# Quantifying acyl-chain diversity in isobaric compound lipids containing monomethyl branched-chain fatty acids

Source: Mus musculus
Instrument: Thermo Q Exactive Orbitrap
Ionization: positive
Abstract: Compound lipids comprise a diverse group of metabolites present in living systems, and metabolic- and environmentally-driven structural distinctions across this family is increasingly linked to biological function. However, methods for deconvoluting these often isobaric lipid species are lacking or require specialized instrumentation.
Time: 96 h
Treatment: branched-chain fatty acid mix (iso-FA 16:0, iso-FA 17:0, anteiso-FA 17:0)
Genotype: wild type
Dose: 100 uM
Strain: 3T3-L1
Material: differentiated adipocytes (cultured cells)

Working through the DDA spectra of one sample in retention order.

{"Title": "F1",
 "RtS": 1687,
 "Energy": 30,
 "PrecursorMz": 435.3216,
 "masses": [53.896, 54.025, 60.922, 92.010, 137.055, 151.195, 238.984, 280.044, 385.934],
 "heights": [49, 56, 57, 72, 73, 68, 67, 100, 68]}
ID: Unknown.

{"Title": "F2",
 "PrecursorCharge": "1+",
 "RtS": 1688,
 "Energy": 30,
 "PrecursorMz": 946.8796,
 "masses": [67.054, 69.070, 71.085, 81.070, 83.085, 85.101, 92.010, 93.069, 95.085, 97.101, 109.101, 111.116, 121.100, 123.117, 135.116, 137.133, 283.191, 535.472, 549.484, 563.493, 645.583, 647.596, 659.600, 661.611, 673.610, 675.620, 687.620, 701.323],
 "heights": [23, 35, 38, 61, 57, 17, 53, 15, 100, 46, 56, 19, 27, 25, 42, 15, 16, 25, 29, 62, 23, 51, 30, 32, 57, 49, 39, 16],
 "label": ["C5H7+", "C5H9+", "C5H11+", "C6H9+", "C6H11+", "C6H13+", "", "C7H9+", "C7H11+", "C7H13+", "C8H13+", "C8H15+", "C9H13+", "C9H15+", "C10H15+", "C10H17+", "", "C34H63O4+", "", "", "", "C42H79O4+", "", "C43H81O4+", "C44H81O4+", "", "", ""]}
ID: Likely formula C60H112O6 ([M+NH4]+, ion C60H116NO6+). Confidence 0.97.

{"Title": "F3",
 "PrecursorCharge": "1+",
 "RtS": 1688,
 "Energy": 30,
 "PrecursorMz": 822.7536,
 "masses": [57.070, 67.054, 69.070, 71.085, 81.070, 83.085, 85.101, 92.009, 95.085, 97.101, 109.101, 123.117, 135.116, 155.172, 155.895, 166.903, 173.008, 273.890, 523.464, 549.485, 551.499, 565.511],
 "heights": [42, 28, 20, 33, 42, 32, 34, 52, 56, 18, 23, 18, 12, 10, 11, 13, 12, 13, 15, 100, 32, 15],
 "label": ["C4H9+", "C5H7+", "C5H9+", "C5H11+", "C6H9+", "C6H11+", "C6H13+", "", "C7H11+", "C7H13+", "C8H13+", "C9H15+", "C10H15+", "", "", "", "C6H5O6+", "", "", "C35H65O4+", "", ""]}
ID: Lipid: TG 48:1 (C51H96O6, [M+NH4]+).

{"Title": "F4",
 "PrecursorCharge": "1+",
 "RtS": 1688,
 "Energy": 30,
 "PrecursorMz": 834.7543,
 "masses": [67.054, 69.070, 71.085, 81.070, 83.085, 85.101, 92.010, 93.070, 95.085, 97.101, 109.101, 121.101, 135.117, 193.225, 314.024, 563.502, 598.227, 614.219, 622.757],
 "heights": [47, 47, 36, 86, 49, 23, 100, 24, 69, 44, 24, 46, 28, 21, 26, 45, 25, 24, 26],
 "label": ["C5H7+", "C5H9+", "C5H11+", "C6H9+", "C6H11+", "C6H13+", "", "C7H9+", "C7H11+", "C7H13+", "C8H13+", "C9H13+", "C10H15+", "", "", "C36H67O4+", "", "", ""]}
ID: Best ion formula, uncertain: C52H100NO6+.

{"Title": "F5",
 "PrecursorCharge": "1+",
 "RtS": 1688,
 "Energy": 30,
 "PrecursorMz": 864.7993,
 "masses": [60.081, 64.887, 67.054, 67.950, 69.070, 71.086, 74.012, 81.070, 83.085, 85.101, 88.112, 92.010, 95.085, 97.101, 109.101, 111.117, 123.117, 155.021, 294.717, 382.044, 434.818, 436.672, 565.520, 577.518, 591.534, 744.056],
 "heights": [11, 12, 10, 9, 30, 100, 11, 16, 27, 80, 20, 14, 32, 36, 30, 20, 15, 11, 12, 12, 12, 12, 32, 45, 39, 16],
 "label": ["", "", "C5H7+", "", "C5H9+", "C5H11+", "", "C6H9+", "C6H11+", "C6H13+", "", "", "C7H11+", "C7H13+", "C8H13+", "C8H15+", "C9H15+", "C6H5NO4+•", "", "", "", "", "C36H69O4+", "C37H69O4+", "C38H71O4+", ""]}
ID: Best ion formula, uncertain: C54H106NO6+.
